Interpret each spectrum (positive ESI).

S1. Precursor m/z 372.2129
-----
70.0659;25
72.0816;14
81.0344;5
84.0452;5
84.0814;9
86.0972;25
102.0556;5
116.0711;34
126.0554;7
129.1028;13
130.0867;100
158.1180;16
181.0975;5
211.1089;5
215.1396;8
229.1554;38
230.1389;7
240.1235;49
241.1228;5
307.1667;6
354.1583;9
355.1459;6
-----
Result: C17H30N3O6+; most likely C17H29N3O6 as [M+H]+. No structure assigned. RT = 6.5 min

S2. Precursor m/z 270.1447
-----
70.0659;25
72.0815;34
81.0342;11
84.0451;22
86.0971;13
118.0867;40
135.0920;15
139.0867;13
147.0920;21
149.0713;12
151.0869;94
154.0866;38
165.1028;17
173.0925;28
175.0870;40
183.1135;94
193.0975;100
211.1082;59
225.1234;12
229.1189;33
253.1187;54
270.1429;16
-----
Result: Composition C12H20N3O4+; not identified further. RT = 6.5 min

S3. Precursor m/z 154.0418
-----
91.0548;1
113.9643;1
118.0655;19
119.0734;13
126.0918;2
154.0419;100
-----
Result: Composition C8H9ClN+; not identified further. RT = 6.5 min.
Structure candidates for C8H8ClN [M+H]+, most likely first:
  5-chloro-2,3-dihydro-1H-indole, Clc1ccc2c(c1)CCN2 (12%)
  4-chloro-2,3-dihydro-1H-indole, Clc1cccc2c1CCN2 (8%)
  7-chloro-2,3-dihydro-1H-indole, Clc1cccc2c1NCC2 (7%)
  6-chloro-2,3-dihydro-1H-indole, Clc1ccc2c(c1)NCC2 (3%)
  none of these (70%)

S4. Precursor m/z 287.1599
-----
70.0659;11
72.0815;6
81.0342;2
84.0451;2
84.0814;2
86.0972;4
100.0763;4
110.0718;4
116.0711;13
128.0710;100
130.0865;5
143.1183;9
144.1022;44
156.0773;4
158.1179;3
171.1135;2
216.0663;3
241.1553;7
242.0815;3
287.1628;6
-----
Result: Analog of Pro-ile (CCC(C)C(NC(=O)C1CCCN1)C(=O)O); mass difference +58.0055, +C2H2O2. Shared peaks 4, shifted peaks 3. That gives C13H22N2O5 ([M+H]+). Treat the relationship as a lead only. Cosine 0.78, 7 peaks. RT = 6.5 min

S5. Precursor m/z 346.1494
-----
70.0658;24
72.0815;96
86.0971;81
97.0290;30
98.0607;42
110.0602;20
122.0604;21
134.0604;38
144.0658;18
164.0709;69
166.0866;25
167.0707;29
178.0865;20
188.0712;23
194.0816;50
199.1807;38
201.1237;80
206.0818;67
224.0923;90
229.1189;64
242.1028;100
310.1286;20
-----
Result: Best ion formula, uncertain: C15H24NO8+. RT = 6.5 min

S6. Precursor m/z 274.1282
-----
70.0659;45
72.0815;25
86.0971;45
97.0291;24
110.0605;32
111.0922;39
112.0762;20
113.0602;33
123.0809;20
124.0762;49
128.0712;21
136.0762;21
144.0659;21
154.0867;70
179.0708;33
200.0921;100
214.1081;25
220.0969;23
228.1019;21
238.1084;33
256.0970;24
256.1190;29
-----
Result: Composition C12H20NO6+; not identified further. RT = 6.5 min

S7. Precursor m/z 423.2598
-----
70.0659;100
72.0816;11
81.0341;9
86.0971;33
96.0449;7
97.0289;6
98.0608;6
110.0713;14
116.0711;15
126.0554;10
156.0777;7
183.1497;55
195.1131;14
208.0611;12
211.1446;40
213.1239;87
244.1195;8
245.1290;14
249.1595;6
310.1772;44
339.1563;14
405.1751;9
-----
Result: C21H35N4O5+; most likely C21H34N4O5 as [M+H]+. No structure assigned. Class: Polypeptides. RT = 6.6 min.
Structure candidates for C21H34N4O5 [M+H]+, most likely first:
  CC(C)CC(N)C(=O)N1CCCC1C(=O)N1CCCC1C(=O)N1CCCC1C(=O)O (in silico) (12%)
  CCC(C)C(N)C(=O)N1CCCC1C(=O)N1CCCC1C(=O)N1CCCC1C(=O)O (in silico) (9%)
  none of these (79%)

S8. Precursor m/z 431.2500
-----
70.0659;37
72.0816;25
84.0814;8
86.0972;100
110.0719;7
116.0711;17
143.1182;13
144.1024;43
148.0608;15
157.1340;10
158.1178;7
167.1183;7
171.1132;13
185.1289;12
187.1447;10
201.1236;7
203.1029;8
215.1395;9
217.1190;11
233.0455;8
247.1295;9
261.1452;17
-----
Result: C19H35N4O7+; most likely C19H34N4O7 as [M+H]+. No structure assigned. Class: Polypeptides. RT = 6.6 min

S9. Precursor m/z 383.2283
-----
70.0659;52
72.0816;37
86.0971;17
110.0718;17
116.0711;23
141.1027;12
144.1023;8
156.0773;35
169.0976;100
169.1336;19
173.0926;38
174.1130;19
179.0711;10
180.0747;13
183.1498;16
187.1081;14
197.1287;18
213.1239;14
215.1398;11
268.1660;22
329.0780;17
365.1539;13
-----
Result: C18H31N4O5+; most likely C18H30N4O5 as [M+H]+. No structure assigned. RT = 6.6 min

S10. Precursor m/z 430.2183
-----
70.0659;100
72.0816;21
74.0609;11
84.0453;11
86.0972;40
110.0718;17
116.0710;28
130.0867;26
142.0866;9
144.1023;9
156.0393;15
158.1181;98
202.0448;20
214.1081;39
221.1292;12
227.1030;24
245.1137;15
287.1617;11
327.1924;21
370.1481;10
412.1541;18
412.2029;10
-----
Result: C19H32N3O8+; most likely C19H31N3O8 as [M+H]+. No structure assigned. RT = 6.6 min

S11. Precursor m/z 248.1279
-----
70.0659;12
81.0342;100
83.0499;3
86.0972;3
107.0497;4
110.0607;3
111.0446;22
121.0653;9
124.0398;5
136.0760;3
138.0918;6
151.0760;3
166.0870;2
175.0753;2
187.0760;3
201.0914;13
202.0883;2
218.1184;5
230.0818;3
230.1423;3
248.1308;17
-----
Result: C14H18NO3+; most likely C14H17NO3 as [M+H]+. No structure assigned. RT = 6.6 min

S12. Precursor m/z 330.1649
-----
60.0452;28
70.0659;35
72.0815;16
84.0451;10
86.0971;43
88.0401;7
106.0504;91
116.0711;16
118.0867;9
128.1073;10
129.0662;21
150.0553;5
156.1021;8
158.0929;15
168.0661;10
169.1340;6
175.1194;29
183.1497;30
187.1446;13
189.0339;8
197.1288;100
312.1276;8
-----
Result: Composition C14H24N3O6+; not identified further. RT = 6.6 min

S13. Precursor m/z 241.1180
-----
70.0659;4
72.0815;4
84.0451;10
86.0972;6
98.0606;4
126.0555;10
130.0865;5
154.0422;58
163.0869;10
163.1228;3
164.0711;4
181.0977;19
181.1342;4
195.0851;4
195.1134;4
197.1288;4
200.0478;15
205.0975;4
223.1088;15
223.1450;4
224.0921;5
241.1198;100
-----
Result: Composition C11H17N2O4+; not identified further. RT = 6.6 min

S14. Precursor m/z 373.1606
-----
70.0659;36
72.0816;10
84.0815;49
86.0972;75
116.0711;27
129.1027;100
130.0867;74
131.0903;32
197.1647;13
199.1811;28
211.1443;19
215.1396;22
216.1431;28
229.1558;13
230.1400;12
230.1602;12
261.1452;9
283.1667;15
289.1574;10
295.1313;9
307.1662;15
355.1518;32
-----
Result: Best ion formula, uncertain: C16H25N2O8+. RT = 6.6 min

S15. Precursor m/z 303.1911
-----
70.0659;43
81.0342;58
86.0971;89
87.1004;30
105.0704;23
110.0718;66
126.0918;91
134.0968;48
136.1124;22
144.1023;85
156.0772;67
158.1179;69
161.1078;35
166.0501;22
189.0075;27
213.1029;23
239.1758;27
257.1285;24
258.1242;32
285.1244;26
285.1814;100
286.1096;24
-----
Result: C14H27N2O5+; most likely C14H26N2O5 as [M+H]+. No structure assigned. RT = 6.6 min

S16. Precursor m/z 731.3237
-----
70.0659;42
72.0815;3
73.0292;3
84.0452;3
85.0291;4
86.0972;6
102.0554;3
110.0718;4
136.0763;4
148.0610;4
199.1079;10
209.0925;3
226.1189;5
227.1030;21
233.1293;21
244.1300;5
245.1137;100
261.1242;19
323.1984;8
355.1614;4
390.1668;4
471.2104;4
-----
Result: C34H47N6O12+; most likely C34H46N6O12 as [M+H]+. No structure assigned. Class: Polypeptides. RT = 6.6 min

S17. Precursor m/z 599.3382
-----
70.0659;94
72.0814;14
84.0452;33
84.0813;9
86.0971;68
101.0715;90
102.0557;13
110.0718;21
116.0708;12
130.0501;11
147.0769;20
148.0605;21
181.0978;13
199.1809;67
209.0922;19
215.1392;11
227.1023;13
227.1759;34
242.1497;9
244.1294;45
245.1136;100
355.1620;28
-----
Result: C27H47N6O9+; most likely C27H46N6O9 as [M+H]+. No structure assigned. RT = 6.6 min

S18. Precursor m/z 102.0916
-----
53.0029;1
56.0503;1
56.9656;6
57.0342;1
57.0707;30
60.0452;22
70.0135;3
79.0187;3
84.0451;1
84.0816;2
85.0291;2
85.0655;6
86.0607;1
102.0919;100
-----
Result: Composition C5H12NO+; not identified further. RT = 6.6 min

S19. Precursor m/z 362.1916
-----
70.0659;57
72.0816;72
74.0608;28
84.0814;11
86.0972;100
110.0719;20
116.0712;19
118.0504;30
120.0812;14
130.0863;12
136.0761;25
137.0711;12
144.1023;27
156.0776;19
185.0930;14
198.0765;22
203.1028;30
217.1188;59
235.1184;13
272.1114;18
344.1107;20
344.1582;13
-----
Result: C15H28N3O7+; most likely C15H27N3O7 as [M+H]+. No structure assigned. RT = 6.6 min

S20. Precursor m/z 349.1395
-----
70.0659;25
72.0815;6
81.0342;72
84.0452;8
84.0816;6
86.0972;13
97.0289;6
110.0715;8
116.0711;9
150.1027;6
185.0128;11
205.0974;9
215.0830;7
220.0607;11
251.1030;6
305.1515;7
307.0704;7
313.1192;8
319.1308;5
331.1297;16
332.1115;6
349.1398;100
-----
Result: C17H21N2O6+; most likely C17H20N2O6 as [M+H]+. No structure assigned. RT = 6.6 min

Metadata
Source given for the study: cereal vinegar sediment (food)
MS platform: Q Exactive HF-X
Study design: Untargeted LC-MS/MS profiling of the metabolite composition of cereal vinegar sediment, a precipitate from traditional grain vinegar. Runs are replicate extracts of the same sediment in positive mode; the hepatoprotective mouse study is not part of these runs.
Method: positive mode, HSS T3, Q Exactive HF-X
Extract: 80% methanol
Material: cereal vinegar sediment
Study: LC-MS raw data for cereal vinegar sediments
